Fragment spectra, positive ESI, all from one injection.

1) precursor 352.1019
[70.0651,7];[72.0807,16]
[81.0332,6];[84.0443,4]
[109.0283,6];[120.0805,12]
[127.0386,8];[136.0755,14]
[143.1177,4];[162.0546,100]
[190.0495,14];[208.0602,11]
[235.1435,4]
Main product ions: 190.0495 C10H8NO3+, 162.0546 C9H8NO2+, 136.0755 C8H10NO+, 72.0807 C4H10N+. Composition C16H18NO8+; not identified further. RT 1.8 min.

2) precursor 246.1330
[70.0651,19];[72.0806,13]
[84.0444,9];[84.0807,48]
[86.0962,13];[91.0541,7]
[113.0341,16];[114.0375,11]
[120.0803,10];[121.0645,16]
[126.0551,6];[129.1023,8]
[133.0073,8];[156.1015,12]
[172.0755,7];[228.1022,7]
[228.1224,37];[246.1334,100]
Best ion formula, uncertain: C11H20NO5+. RT 1.4 min.

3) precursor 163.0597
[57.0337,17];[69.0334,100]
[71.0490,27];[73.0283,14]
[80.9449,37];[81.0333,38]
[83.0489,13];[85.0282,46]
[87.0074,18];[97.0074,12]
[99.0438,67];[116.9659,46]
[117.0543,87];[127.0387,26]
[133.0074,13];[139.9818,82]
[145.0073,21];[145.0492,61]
Composition C6H11O5+; not identified further. RT 1.0 min.

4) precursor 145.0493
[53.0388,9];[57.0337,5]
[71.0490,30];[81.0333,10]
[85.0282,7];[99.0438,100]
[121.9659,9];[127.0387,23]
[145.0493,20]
Peaks explained: 127.0387 C6H7O3+, 99.0438 C5H7O2+, 71.0490 C4H7O+. Composition C6H9O4+; not identified further. Possibly formed in the source. RT 1.6 min.

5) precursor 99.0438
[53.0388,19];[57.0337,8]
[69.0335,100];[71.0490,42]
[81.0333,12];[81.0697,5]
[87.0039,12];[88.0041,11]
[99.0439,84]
Fragments: 71.0490 C4H7O+, 69.0335 C4H5O+. Composition C5H7O2+; not identified further. RT 1.3 min.

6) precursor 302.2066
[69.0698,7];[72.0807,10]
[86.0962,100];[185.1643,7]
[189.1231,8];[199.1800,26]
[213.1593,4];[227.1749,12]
C14H28N3O4+; most likely C14H27N3O4 as [M+H]+. No structure assigned. RT 1.5 min.

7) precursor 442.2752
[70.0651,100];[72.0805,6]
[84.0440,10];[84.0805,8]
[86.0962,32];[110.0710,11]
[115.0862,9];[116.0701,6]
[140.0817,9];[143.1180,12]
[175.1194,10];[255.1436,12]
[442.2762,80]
C19H36N7O5+; most likely C19H35N7O5 as [M+H]+. No structure assigned. Likely class: Polypeptides. RT 1.2 min.

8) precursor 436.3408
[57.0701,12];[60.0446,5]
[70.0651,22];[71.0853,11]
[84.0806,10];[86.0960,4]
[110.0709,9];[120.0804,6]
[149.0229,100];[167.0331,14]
Composition C26H46NO4+; not identified further. Likely class: Benzene and substituted derivatives. RT 1.4 min.

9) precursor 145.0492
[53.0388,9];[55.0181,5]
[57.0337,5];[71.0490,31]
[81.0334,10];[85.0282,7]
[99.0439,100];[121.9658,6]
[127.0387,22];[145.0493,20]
Fragments: 127.0387 C6H7O3+, 99.0439 C5H7O2+, 85.0282 C4H5O2+, 81.0334 C5H5O+, 71.0490 C4H7O+, 53.0388 C4H5+. Composition C6H9O4+; not identified further. Possibly formed in the source. RT 1.1 min.

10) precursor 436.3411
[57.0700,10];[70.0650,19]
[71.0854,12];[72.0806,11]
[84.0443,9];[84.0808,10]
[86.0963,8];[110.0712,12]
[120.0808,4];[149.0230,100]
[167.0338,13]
Fragment formulas: 167.0338 C8H7O4+, 149.0230 C8H5O3+, 71.0854 C5H11+, 57.0700 C4H9+. C26H46NO4+; most likely C26H42O4 as [M+NH4]+. No structure assigned. Likely class: Benzene and substituted derivatives. RT 1.2 min.

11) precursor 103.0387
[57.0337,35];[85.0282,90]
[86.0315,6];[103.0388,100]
Best ion formula, uncertain: C4H7O3+. RT 1.0 min.

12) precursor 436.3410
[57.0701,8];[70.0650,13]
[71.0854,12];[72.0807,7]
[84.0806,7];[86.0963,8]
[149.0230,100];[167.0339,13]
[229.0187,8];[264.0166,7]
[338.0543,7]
C26H46NO4+; most likely C26H42O4 as [M+NH4]+. No structure assigned. Likely class: Benzene and substituted derivatives. RT 1.7 min.

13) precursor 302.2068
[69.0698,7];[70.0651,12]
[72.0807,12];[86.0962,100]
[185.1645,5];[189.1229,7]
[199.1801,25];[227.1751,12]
C14H28N3O4+; most likely C14H27N3O4 as [M+H]+. No structure assigned. RT 1.1 min.

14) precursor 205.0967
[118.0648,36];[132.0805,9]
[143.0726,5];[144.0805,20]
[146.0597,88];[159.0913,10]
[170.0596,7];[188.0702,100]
Neutral losses: H3N (ammonia) to 188.0702. Level 2: Tryptophan | C11H12N2O2 | [M+H]+ | NC(Cc1c[nH]c2ccccc12)C(=O)O. (Indoles and derivatives). RT 1.4 min.

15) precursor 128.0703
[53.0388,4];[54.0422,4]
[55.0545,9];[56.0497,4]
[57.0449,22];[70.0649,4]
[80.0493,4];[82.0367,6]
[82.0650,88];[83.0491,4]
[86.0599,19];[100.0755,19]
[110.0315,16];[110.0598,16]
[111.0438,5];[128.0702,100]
Composition C6H10NO2+; not identified further. RT 1.7 min.

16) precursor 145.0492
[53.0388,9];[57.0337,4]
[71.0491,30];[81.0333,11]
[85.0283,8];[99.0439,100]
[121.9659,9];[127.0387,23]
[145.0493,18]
Composition C6H9O4+; not identified further. Possibly formed in the source. RT 1.3 min.

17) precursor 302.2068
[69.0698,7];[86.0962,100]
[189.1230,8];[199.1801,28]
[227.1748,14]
C14H28N3O4+; most likely C14H27N3O4 as [M+H]+. No structure assigned. RT 1.7 min.

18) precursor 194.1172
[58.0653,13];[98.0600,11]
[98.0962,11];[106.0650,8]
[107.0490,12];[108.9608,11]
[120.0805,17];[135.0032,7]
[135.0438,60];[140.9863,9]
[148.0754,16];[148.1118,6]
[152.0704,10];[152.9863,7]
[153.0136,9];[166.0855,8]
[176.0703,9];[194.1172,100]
Composition C11H16NO2+; not identified further. RT 1.7 min.
Chance of each structure for C11H17NO3 [M+H-H2O]+: isoproterenol, CC(C)NCC(O)c1ccc(O)c(O)c1: 0.20; something else: 0.80

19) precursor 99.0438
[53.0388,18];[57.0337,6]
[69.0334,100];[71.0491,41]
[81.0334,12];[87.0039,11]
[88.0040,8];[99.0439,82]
Composition C5H7O2+; not identified further. RT 1.0 min.

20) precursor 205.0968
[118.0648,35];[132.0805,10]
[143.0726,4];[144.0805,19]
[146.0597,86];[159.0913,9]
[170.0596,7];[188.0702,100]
Fragment formulas: 188.0702 C11H10NO2+, 146.0597 C9H8NO+. Level 2: Tryptophan | C11H12N2O2 | [M+H]+ | C(=O)(O)C(N)Cc1c[nH]c2ccccc12. Compound class: Organoheterocyclic compounds > Indoles and derivatives. RT 1.6 min.

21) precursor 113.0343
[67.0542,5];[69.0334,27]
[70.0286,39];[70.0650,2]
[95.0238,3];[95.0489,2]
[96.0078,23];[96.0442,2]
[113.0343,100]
Composition C4H5N2O2+; not identified further. Likely class: Diazines. RT 1.1 min.

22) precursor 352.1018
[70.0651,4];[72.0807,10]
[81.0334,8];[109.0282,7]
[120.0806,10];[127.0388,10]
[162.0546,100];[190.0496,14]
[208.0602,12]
Composition C16H18NO8+; not identified further. RT 1.4 min.

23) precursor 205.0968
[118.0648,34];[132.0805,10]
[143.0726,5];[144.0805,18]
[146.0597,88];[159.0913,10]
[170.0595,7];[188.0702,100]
Assigned ions: 188.0702 C11H10NO2+, 159.0913 C10H11N2+, 146.0597 C9H8NO+, 144.0805 C10H10N+, 132.0805 C9H10N+, 118.0648 C8H8N+. C11H12N2O2, seen as [M+H]+. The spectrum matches Tryptophan, NC(Cc1c[nH]c2ccccc12)C(=O)O (MSI level 2). (Indoles and derivatives). RT 1.2 min.

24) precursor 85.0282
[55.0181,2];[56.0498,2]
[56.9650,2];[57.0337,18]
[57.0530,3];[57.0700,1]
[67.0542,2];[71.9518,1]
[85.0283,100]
Composition C4H5O2+; not identified further. Possibly formed in the source. RT 1.7 min.

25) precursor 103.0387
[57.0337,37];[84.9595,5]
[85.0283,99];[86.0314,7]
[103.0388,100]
Best ion formula, uncertain: C4H7O3+. RT 1.6 min.

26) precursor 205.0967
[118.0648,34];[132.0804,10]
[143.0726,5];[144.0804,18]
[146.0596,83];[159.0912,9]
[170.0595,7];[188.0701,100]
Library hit: Tryptophan; C11H12N2O2; [M+H]+; c1[nH]c2ccccc2c1CC(N)C(=O)O. Compound class: Organoheterocyclic compounds / Indoles and derivatives. RT 1.0 min.

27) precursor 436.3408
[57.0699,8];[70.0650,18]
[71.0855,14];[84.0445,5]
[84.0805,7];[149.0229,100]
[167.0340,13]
Main product ions: 167.0340 C8H7O4+, 149.0229 C8H5O3+, 71.0855 C5H11+. C26H46NO4+; most likely C26H42O4 as [M+NH4]+. No structure assigned. Likely class: Benzene and substituted derivatives. RT 1.5 min.

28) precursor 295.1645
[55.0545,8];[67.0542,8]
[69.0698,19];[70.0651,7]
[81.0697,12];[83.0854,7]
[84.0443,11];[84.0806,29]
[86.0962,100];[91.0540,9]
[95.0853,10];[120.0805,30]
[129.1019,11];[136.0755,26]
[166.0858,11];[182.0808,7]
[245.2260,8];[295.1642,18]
Fragment formulas: 120.0805 C8H10N+, 86.0962 C5H12N+. [M+H]+ of C15H22N2O4: H-Leu-Tyr-OH, CC(C)CC(N)C(=O)NC(Cc1ccc(O)cc1)C(=O)O, or an isomer much like it. Likely class: Carboxylic acids and derivatives. RT 1.7 min.
Chance of each structure for C15H22N2O4 [M+H]+: H-Leu-Tyr-OH, CC(C)CC(N)C(=O)NC(Cc1ccc(O)cc1)C(=O)O: 0.43; Ile-Tyr, CCC(C)C(N)C(=O)NC(Cc1ccc(O)cc1)C(=O)O: 0.07; something else: 0.50

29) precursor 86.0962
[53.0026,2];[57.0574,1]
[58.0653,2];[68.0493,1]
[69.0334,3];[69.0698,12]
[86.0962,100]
Composition C5H12N+; not identified further. Possibly formed in the source. RT 1.2 min.

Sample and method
Organism or sample type: Mus musculus
MS platform: Q Exactive
Preparation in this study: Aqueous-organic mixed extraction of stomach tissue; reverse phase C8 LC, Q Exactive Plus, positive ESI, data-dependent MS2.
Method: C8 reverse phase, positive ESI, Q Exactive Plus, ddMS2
Time: 12 days
Stomach position: right
Material: stomach tissue
Health: Chagas disease (infected)
Project: Mice GIMap Stomach Positive
